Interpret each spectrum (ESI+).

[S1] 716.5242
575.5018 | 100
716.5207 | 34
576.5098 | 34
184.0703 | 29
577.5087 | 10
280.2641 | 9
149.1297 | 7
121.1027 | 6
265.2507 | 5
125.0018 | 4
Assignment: The ion is C39H75NO8P+. Class: Glycerophospholipids. Retention time: 668 s.
Fragment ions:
265.2507 = C18H33O+
280.2641 = C18H34NO+
575.5018 = C37H67O4+
576.5098 = C33H71NO4P+
716.5207 = precursor

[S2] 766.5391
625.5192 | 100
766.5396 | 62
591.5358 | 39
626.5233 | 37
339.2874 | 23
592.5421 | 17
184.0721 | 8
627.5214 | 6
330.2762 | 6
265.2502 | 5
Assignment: The ion is C43H77NO8P+. Class: Glycerophospholipids. Retention time: 669 s.
Fragment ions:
184.0721 = C5H15NO4P+
265.2502 = C18H33O+
330.2762 = C22H36NO+
339.2874 = C21H39O3+
625.5192 = C41H69O4+
766.5396 = precursor

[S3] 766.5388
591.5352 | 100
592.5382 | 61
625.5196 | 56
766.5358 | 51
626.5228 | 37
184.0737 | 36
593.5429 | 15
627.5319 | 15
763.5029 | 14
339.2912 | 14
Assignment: The ion is C43H77NO8P+. Class: Glycerophospholipids. Retention time: 656 s.
Fragment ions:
339.2912 = C24H37N+•
625.5196 = C41H69O4+
626.5228 = C37H73NO4P+
627.5319 = C41H71O4+
766.5358 = precursor

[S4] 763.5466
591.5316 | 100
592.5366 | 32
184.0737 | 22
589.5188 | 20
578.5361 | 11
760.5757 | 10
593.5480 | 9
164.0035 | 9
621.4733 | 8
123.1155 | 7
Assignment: Ion C41H80O10P+, likely [M+H]+ of C41H79O10P; structure open. Class: Glycerophospholipids. Retention time: 643 s.
Fragment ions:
123.1155 = C9H15+
589.5188 = C38H69O4+
591.5316 = C38H71O4+
593.5480 = C38H73O4+

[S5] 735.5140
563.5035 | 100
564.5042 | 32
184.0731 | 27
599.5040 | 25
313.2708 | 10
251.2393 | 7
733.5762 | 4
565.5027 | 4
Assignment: Ion C39H76O10P+, likely [M+H]+ of C39H75O10P; structure open. Class: Glycerophospholipids. Retention time: 638 s.
Fragment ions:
184.0731 = C9H12O4+•
313.2708 = C19H37O3+
563.5035 = C36H67O4+

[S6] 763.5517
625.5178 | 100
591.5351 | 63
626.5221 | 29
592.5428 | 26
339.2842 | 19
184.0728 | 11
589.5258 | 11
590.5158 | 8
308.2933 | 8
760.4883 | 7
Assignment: Best ion formula, uncertain: C41H80O10P+. Retention time: 668 s.
Fragment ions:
184.0728 = C9H12O4+•
589.5258 = C35H74O4P+
591.5351 = C38H71O4+
625.5178 = C34H74O7P+

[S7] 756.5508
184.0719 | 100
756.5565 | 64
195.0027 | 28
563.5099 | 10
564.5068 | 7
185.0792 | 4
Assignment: Level 3: PC 34:3 | C42H78NO8P | [M+H]+. Sum composition; the individual chains are not resolved. Retention time: 654 s.
Fragment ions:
184.0719 = C5H15NO4P+
185.0792 = C9H13O4+
563.5099 = C33H72O4P+
756.5565 = precursor

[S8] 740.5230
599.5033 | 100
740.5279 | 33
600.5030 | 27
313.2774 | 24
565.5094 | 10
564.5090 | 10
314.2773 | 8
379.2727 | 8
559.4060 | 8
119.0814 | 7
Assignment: The ion is C41H75NO8P+. Class: Glycerophospholipids. Retention time: 630 s.
Fragment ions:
559.4060 = C31H60O6P+
599.5033 = C39H67O4+

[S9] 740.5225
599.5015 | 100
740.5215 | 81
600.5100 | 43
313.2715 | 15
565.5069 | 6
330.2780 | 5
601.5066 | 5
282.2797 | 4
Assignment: [M+H]+ of PE 36:4, C41H74NO8P (rule-based lipid annotation). Retention time: 641 s.
Fragment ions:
282.2797 = C18H36NO+
313.2715 = C19H37O3+
330.2780 = C22H36NO+
599.5015 = C39H67O4+
600.5100 = C35H71NO4P+
740.5215 = precursor

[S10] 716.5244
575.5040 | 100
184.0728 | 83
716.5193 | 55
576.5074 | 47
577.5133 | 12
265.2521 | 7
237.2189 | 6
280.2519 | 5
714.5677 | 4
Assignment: The ion is C39H75NO8P+. Class: Glycerophospholipids. Retention time: 666 s.
Fragment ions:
184.0728 = C5H15NO4P+
237.2189 = C16H29O+
265.2521 = C18H33O+
575.5040 = C37H67O4+
716.5193 = precursor

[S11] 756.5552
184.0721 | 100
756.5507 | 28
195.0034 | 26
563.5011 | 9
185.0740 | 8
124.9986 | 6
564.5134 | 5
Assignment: Fragments are those of a phosphatidylcholine. Mass fits PC 34:3, C42H78NO8P, as [M+H]+. Retention time: 653 s.
Fragment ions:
124.9986 = C2H6O4P+
184.0721 = C5H15NO4P+
195.0034 = C5H8O6P+
563.5011 = C36H67O4+
564.5134 = C39H66NO+
756.5507 = precursor

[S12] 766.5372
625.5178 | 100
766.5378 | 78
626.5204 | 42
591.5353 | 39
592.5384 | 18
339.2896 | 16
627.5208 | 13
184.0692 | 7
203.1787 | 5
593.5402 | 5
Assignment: The ion is C43H77NO8P+. Class: Glycerophospholipids. Retention time: 667 s.
Fragment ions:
203.1787 = C15H23+
625.5178 = C41H69O4+
766.5378 = precursor

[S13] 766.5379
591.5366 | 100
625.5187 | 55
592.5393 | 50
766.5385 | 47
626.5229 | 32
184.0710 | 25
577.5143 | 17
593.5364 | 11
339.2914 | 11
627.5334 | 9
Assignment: The ion is C43H77NO8P+. Class: Glycerophospholipids. Retention time: 657 s.
Fragment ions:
184.0710 = C5H15NO4P+
339.2914 = C24H37N+•
577.5143 = C37H69O4+
591.5366 = C41H69NO+•
625.5187 = C41H69O4+
626.5229 = C37H73NO4P+
627.5334 = C41H71O4+
766.5385 = precursor

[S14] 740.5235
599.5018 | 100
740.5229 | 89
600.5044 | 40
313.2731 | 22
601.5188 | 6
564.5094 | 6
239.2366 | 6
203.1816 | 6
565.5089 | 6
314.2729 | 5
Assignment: Lipid: PE 36:4 (C41H74NO8P, [M+H]+). Retention time: 639 s.
Fragment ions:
239.2366 = C16H31O+
313.2731 = C19H37O3+
599.5018 = C39H67O4+
601.5188 = C39H69O4+
740.5229 = precursor

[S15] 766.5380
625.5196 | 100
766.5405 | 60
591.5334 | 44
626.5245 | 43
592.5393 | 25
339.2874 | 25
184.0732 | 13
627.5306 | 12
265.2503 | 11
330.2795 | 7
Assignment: The ion is C43H77NO8P+. Class: Glycerophospholipids. Retention time: 665 s.
Fragment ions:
184.0732 = C5H15NO4P+
265.2503 = C18H33O+
330.2795 = C22H36NO+
339.2874 = C21H39O3+
591.5334 = C38H71O4+
625.5196 = C41H69O4+
766.5405 = precursor

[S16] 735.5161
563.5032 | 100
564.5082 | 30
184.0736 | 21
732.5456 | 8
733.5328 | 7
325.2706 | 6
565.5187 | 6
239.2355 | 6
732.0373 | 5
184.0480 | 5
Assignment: Best ion formula, uncertain: C39H76O10P+. Retention time: 620 s.
Fragment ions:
239.2355 = C16H31O+
325.2706 = C20H37O3+
563.5032 = C36H67O4+
565.5187 = C36H69O4+

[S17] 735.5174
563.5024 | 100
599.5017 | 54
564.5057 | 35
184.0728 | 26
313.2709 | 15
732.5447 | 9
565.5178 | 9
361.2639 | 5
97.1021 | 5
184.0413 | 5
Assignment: Ion C39H76O10P+, likely [M+H]+ of C39H75O10P; structure open. Class: Glycerophospholipids. Retention time: 644 s.
Fragment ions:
184.0728 = C9H12O4+•
313.2709 = C19H37O3+
563.5024 = C36H67O4+
565.5178 = C36H69O4+

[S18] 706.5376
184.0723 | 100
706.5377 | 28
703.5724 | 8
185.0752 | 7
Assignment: phosphatidylcholine; PC 30:0; C38H76NO8P; [M+H]+. Retention time: 705 s.
Fragment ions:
184.0723 = C5H15NO4P+
706.5377 = precursor

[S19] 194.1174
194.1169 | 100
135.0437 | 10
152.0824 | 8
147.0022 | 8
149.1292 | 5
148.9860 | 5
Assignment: The ion is C11H16NO2+. Retention time: 678 s.
Fragment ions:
135.0437 = C8H7O2+
152.0824 = C9H12O2+•
194.1169 = precursor

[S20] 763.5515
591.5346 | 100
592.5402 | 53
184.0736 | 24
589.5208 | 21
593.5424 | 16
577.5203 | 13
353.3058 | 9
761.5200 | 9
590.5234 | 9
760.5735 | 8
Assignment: Ion C41H80O10P+, likely [M+H]+ of C41H79O10P; structure open. Class: Glycerophospholipids. Retention time: 628 s.
Fragment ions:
353.3058 = C22H41O3+
577.5203 = C37H69O4+
591.5346 = C38H71O4+

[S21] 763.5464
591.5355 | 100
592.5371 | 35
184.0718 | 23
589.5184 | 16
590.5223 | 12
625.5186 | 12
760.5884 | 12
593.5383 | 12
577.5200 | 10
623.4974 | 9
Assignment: Ion C41H80O10P+, likely [M+H]+ of C41H79O10P; structure open. Class: Glycerophospholipids. Retention time: 649 s.
Fragment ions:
184.0718 = C9H12O4+•
577.5200 = C37H69O4+
589.5184 = C38H69O4+
590.5223 = C38H70O4+•
591.5355 = C38H71O4+
623.4974 = C34H72O7P+

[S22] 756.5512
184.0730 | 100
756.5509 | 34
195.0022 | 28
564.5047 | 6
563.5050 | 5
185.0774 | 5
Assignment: phosphatidylcholine; PC 34:3; C42H78NO8P; [M+H]+. Retention time: 657 s.
Fragment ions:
184.0730 = C5H15NO4P+
564.5047 = C32H71NO4P+
756.5509 = precursor

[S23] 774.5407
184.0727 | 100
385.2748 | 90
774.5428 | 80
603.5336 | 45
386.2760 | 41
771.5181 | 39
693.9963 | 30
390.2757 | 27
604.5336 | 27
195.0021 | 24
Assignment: The ion is C45H77NO7P+. Class: Glycerophospholipids. Retention time: 678 s.
Fragment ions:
184.0727 = C5H15NO4P+
603.5336 = C39H71O4+
774.5428 = precursor

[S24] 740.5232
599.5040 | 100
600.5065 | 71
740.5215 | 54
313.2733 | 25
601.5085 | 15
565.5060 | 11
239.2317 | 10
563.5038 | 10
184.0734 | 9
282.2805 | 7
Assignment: The ion is C41H75NO8P+. Class: Glycerophospholipids. Retention time: 632 s.
Fragment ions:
313.2733 = C19H37O3+
599.5040 = C39H67O4+
600.5065 = C35H71NO4P+
740.5215 = precursor

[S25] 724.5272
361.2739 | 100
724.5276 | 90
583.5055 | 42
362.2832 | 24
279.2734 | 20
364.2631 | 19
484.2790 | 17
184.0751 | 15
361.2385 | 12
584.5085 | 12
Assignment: The ion is C41H75NO7P+. Class: Glycerophospholipids. Retention time: 704 s.
Fragment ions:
184.0751 = C12H10NO+
361.2385 = C25H31NO+•
362.2832 = C26H36N+
364.2631 = C25H34NO+
484.2790 = C25H43NO6P+
583.5055 = C39H67O3+
724.5276 = precursor

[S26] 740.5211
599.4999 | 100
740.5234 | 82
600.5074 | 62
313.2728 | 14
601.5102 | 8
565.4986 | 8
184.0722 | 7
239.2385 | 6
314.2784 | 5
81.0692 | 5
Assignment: The ion is C41H75NO8P+. Class: Glycerophospholipids. Retention time: 640 s.
Fragment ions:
81.0692 = C6H9+
184.0722 = C5H15NO4P+
313.2728 = C19H37O3+
565.4986 = C39H65O2+
599.4999 = C39H67O4+
600.5074 = C35H71NO4P+
740.5234 = precursor

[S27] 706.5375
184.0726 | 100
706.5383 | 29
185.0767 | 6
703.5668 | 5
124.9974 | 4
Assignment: Level 3: PC 30:0 | C38H76NO8P | [M+H]+. Retention time: 706 s.
Fragment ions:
184.0726 = C5H15NO4P+
706.5383 = precursor

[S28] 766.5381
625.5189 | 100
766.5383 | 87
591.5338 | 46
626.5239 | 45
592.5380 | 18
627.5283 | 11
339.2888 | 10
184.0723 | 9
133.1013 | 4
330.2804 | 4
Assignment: The ion is C43H77NO8P+. Class: Glycerophospholipids. Retention time: 666 s.
Fragment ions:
133.1013 = C10H13+
184.0723 = C5H15NO4P+
339.2888 = C21H39O3+
591.5338 = C38H71O4+
625.5189 = C41H69O4+
766.5383 = precursor

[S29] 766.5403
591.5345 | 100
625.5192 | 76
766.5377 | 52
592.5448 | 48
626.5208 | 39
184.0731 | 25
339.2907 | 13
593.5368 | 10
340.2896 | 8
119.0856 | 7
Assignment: The ion is C43H77NO8P+. Class: Glycerophospholipids. Retention time: 659 s.
Fragment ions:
119.0856 = C9H11+
184.0731 = C5H15NO4P+
339.2907 = C24H37N+•
592.5448 = C41H70NO+
625.5192 = C41H69O4+
626.5208 = C37H73NO4P+
766.5377 = precursor

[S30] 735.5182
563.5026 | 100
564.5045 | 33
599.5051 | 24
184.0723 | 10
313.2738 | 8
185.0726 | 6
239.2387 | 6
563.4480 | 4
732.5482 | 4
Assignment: Ion C39H76O10P+, likely [M+H]+ of C39H75O10P; structure open. Class: Glycerophospholipids. Retention time: 650 s.
Fragment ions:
184.0723 = C9H12O4+•
313.2738 = C19H37O3+
563.5026 = C36H67O4+

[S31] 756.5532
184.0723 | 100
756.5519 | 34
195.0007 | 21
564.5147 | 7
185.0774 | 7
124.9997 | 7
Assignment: Level 3: PC 34:3 | C42H78NO8P | [M+H]+. Retention time: 691 s.
Fragment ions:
124.9997 = C2H6O4P+
184.0723 = C5H15NO4P+
564.5147 = C39H66NO+
756.5519 = precursor

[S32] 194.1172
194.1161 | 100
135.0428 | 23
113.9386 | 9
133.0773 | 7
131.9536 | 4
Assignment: The ion is C11H16NO2+. Retention time: 682 s.
Fragment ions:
135.0428 = C8H7O2+
194.1161 = precursor

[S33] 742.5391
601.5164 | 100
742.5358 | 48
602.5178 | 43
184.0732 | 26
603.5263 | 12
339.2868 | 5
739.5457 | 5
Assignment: The ion is C41H77NO8P+. Class: Glycerophospholipids. Retention time: 703 s.
Fragment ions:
184.0732 = C5H15NO4P+
339.2868 = C21H39O3+
601.5164 = C39H69O4+
742.5358 = precursor

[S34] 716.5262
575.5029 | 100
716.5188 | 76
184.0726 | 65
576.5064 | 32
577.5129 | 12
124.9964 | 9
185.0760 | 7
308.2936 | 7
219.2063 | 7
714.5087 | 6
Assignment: The ion is C39H75NO8P+. Class: Glycerophospholipids. Retention time: 665 s.
Fragment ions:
184.0726 = C5H15NO4P+
308.2936 = C20H38NO+
575.5029 = C37H67O4+
577.5129 = C37H69O4+
716.5188 = precursor

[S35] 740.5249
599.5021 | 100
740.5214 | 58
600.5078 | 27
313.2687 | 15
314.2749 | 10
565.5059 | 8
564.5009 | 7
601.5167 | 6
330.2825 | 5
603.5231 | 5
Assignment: Fragments are those of a phosphatidylethanolamine. Mass fits PE 36:4, C41H74NO8P, as [M+H]+. Retention time: 638 s.
Fragment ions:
599.5021 = C39H67O4+
601.5167 = C39H69O4+
740.5214 = precursor

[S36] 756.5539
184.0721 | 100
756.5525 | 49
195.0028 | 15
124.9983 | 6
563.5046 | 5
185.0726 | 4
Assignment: phosphatidylcholine; PC 34:3; C42H78NO8P; [M+H]+. Retention time: 687 s.
Fragment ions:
124.9983 = C2H6O4P+
184.0721 = C5H15NO4P+
195.0028 = C5H8O6P+
756.5525 = precursor

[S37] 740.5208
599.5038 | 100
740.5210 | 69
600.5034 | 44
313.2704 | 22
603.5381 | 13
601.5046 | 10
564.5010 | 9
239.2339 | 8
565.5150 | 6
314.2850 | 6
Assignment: Fragments are those of a phosphatidylethanolamine. Mass fits PE 36:4, C41H74NO8P, as [M+H]+. Retention time: 633 s.
Fragment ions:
239.2339 = C16H31O+
313.2704 = C19H37O3+
565.5150 = C36H69O4+
599.5038 = C39H67O4+

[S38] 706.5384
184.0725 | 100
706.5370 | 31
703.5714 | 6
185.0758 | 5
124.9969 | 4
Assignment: Fragments are those of a phosphatidylcholine. Mass fits PC 30:0, C38H76NO8P, as [M+H]+. Retention time: 704 s.
Fragment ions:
184.0725 = C5H15NO4P+
706.5370 = precursor

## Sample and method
Organism or sample type: Mus musculus
Mass spectrometer: maXis
Health: autism spectrum disorder model
Study: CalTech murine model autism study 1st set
